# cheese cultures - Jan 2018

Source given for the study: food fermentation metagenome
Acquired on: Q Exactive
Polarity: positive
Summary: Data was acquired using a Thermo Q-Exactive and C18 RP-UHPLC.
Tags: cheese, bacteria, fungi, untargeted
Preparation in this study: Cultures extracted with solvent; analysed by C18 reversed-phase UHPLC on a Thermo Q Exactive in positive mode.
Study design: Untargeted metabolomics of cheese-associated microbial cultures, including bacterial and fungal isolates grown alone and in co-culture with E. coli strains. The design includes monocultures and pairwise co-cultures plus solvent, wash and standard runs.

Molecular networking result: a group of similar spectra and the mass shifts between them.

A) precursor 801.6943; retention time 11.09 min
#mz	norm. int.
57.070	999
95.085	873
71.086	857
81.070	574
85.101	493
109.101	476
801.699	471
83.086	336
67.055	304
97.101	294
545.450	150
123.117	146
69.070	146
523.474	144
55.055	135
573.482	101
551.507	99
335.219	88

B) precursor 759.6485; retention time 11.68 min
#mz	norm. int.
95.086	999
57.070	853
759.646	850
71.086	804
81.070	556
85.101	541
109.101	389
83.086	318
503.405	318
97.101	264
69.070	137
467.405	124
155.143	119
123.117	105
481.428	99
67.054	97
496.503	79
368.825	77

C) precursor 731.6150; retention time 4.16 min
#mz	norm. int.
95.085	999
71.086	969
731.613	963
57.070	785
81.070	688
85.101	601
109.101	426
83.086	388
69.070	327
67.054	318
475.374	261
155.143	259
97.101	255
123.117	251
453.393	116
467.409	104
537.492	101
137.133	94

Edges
A - B: 42.046 (+C3H6)
A - C: 70.079 (+C5H10)

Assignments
A: Best ion formula, uncertain: C49H94NaO6+.
B: Best ion formula, uncertain: C46H88NaO6+.
C: Best ion formula, uncertain: C44H84NaO6+.
